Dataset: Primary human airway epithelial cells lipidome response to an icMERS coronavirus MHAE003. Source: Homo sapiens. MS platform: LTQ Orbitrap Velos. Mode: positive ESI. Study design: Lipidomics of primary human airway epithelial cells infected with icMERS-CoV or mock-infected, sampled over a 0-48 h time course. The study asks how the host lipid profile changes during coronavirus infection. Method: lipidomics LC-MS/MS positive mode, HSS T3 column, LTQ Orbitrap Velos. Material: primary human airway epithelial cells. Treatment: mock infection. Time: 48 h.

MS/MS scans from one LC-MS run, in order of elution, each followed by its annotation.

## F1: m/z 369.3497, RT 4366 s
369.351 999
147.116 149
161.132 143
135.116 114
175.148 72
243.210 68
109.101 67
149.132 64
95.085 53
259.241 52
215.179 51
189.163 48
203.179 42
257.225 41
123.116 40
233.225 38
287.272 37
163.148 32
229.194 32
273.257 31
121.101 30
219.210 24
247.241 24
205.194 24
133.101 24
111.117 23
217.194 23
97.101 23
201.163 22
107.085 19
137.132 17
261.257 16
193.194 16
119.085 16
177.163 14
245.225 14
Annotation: Composition C27H45+; not identified further. Class: Steroids and steroid derivatives. Confidence 1.00.
Annotated peaks: 369.351 = C27H45+ (precursor); 287.272 = C21H35+ loss of C6H10; 273.257 = C20H33+ loss of C7H12; 261.257 = C19H33+; 259.241 = C19H31+; 257.225 = C19H29+; 247.241 = C18H31+; 245.225 = C18H29+; 243.210 = C18H27+; 233.225 = C17H29+; 229.194 = C17H25+; 219.210 = C16H27+; 217.194 = C16H25+; 215.179 = C16H23+; 205.194 = C15H25+; 203.179 = C15H23+; 201.163 = C15H21+; 193.194 = C14H25+; 189.163 = C14H21+; 177.163 = C13H21+; 175.148 = C13H19+; 163.148 = C12H19+; 161.132 = C12H17+; 149.132 = C11H17+; 147.116 = C11H15+; 137.132 = C10H17+; 135.116 = C10H15+; 133.101 = C10H13+; 123.116 = C9H15+; 121.101 = C9H13+; 119.085 = C9H11+; 111.117 = C8H15+; 109.101 = C8H13+; 107.085 = C8H11+; 97.101 = C7H13+; 95.085 = C7H11+

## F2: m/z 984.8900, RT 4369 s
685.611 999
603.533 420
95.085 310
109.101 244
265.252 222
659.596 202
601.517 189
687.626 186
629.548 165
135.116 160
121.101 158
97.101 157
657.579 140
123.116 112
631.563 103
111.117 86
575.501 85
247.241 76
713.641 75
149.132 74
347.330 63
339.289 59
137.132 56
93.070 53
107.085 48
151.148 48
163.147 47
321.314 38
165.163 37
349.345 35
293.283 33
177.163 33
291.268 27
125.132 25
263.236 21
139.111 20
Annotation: Level 3: TG 60:4 | C63H114O6 | [M+NH4]+. Only the total of carbons and double bonds is known.
Annotated peaks: 713.641 = C47H85O4+; 687.626 = C45H83O4+; 685.611 = C45H81O4+; 659.596 = C43H79O4+; 657.579 = C43H77O4+; 631.563 = C41H75O4+; 629.548 = C41H73O4+; 603.533 = C39H71O4+; 601.517 = C39H69O4+; 575.501 = C37H67O4+; 347.330 = C24H43O+; 339.289 = C21H39O3+; 265.252 = C18H33O+; 247.241 = C18H31+; 163.147 = C12H19+; 151.148 = C11H19+; 149.132 = C11H17+; 137.132 = C10H17+; 135.116 = C10H15+; 123.116 = C9H15+; 121.101 = C9H13+; 111.117 = C8H15+; 109.101 = C8H13+; 107.085 = C8H11+; 97.101 = C7H13+; 95.085 = C7H11+; 93.070 = C7H9+

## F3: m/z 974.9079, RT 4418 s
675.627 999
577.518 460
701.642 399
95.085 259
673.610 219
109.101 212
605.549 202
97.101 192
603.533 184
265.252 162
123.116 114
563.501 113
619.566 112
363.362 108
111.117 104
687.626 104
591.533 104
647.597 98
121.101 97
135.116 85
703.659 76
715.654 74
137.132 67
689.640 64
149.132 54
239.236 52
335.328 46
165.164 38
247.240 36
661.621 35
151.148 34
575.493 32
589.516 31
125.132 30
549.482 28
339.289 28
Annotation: Level 3: TG 59:2 | C62H116O6 | [M+NH4]+.
Annotated peaks: 715.654 = C47H87O4+; 703.659 = C46H87O4+; 701.642 = C46H85O4+; 689.640 = C45H85O4+; 687.626 = C45H83O4+; 675.627 = C44H83O4+; 673.610 = C44H81O4+; 647.597 = C42H79O4+; 619.566 = C40H75O4+; 605.549 = C39H73O4+; 603.533 = C39H71O4+; 591.533 = C38H71O4+; 577.518 = C37H69O4+; 563.501 = C36H67O4+; 363.362 = C25H47O+; 335.328 = C23H43O+; 265.252 = C18H33O+; 239.236 = C16H31O+; 149.132 = C11H17+; 137.132 = C10H17+; 135.116 = C10H15+; 123.116 = C9H15+; 121.101 = C9H13+; 111.117 = C8H15+; 109.101 = C8H13+; 97.101 = C7H13+; 95.085 = C7H11+

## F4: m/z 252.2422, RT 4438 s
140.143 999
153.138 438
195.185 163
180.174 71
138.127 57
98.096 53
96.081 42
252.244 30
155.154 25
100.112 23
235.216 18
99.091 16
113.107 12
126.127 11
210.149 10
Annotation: Likely formula C15H29N3 ([M+H]+, ion C15H30N3+). Confidence 0.98.
Annotated peaks: 252.244 = C15H30N3+ (precursor); 195.185 = C12H23N2+ loss of C3H7N; 180.174 = C12H22N+ loss of C3H8N2; 153.138 = C9H17N2+ loss of C6H13N; 140.143 = C9H18N+; 138.127 = C9H16N+; 98.096 = C6H12N+; 96.081 = C6H10N+

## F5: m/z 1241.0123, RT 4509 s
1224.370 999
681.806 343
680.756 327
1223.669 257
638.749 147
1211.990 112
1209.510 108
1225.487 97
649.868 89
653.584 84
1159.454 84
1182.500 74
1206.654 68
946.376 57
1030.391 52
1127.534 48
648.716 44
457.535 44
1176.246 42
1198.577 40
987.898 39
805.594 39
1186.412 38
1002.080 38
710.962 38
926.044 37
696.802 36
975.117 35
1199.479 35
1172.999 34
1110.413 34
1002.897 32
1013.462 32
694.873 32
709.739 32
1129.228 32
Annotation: Not annotated.

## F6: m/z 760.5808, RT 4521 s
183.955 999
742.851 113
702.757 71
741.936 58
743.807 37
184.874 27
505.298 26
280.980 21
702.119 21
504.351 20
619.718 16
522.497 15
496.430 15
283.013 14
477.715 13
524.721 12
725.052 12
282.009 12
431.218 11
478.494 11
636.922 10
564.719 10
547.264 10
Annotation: Composition C42H83NO8P+; not identified further. Class: Glycerophospholipids. Confidence 0.95.

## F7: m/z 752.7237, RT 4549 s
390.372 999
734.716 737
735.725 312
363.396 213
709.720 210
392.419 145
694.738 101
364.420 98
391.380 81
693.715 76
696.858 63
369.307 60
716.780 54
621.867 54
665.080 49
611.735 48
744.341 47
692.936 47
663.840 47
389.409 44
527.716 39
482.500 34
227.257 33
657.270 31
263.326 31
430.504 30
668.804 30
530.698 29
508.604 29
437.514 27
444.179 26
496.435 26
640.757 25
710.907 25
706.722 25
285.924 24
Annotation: Composition C51H94NO2+; not identified further. Confidence 0.96.
Annotated peaks: 735.725 = C51H93NO+•; 734.716 = C51H92NO+ loss of H2O; 709.720 = C50H93O+ loss of HNCO; 694.738 = C50H94+•; 390.372 = C26H48NO+; 363.396 = C26H51+

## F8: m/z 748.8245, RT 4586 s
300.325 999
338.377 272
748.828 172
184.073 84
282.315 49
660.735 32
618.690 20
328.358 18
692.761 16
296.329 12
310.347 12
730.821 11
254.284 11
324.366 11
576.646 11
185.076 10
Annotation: Precursor ion composition C51H106NO+; no structure assigned.
Annotated peaks: 748.828 = C51H106NO+ (precursor); 338.377 = C23H48N+; 300.325 = C19H42NO+; 282.315 = C19H40N+

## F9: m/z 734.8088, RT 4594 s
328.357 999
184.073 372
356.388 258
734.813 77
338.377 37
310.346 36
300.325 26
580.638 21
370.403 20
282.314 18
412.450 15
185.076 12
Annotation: Not annotated.

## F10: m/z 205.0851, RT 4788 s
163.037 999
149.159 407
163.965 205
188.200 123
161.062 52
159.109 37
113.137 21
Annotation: No annotation.

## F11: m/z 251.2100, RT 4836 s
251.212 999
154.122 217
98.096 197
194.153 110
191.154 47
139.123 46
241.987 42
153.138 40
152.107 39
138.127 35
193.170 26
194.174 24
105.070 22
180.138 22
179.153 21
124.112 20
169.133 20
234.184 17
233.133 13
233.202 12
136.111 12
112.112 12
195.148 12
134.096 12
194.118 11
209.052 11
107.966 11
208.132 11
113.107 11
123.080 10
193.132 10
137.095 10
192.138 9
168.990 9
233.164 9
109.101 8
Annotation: C15H27N2O+ fits the precursor and fragments; [M+H]+ of C15H26N2O. Structure not assigned.
Annotated peaks: 251.212 = C15H27N2O+ (precursor); 234.184 = C15H24NO+ loss of NH3; 195.148 = C11H19N2O+ loss of C4H8; 194.153 = C12H20NO+ loss of C3H7N; 193.170 = C12H21N2+ loss of C3H6O; 193.132 = C11H17N2O+ loss of C4H10; 192.138 = C12H18NO+ loss of C3H9N; 191.154 = C12H19N2+ loss of C3H8O; 180.138 = C11H18NO+ loss of C4H9N; 179.153 = C11H19N2+ loss of C4H8O; 169.133 = C9H17N2O+ loss of C6H10; 154.122 = C9H16NO+ loss of C6H11N; 153.138 = C9H17N2+ loss of C6H10O; 152.107 = C9H14NO+ loss of C6H13N; 139.123 = C8H15N2+; 138.127 = C9H16N+; 137.095 = C9H13O+; 136.111 = C9H14N+; 134.096 = C9H12N+; 124.112 = C8H14N+; 123.080 = C8H11O+; 113.107 = C6H13N2+; 112.112 = C7H14N+; 105.070 = C8H9+; 98.096 = C6H12N+

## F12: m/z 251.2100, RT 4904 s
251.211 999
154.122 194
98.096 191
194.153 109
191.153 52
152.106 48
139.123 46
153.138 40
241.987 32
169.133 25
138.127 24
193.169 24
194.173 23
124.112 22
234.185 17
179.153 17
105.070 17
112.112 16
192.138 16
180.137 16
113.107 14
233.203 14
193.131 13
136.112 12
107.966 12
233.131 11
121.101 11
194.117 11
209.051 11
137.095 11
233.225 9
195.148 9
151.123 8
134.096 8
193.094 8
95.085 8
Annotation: Best formula C15H26N2O as [M+H]+; not identified further.
Annotated peaks: 251.211 = C15H27N2O+ (precursor); 234.185 = C15H24NO+ loss of NH3; 195.148 = C11H19N2O+ loss of C4H8; 194.153 = C12H20NO+ loss of C3H7N; 193.169 = C12H21N2+ loss of C3H6O; 192.138 = C12H18NO+ loss of C3H9N; 191.153 = C12H19N2+ loss of C3H8O; 180.137 = C11H18NO+ loss of C4H9N; 179.153 = C11H19N2+ loss of C4H8O; 169.133 = C9H17N2O+ loss of C6H10; 154.122 = C9H16NO+ loss of C6H11N; 153.138 = C9H17N2+ loss of C6H10O; 152.106 = C9H14NO+ loss of C6H13N; 151.123 = C9H15N2+; 139.123 = C8H15N2+; 138.127 = C9H16N+; 137.095 = C9H13O+; 136.112 = C9H14N+; 134.096 = C9H12N+; 124.112 = C8H14N+; 121.101 = C9H13+; 113.107 = C6H13N2+; 112.112 = C7H14N+; 105.070 = C8H9+; 98.096 = C6H12N+

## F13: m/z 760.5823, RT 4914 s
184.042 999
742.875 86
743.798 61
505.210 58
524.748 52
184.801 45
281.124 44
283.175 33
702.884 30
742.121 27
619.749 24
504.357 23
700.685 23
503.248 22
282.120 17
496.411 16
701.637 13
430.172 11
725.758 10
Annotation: Composition C42H83NO8P+; not identified further. Class: Glycerophospholipids. Confidence 0.91.
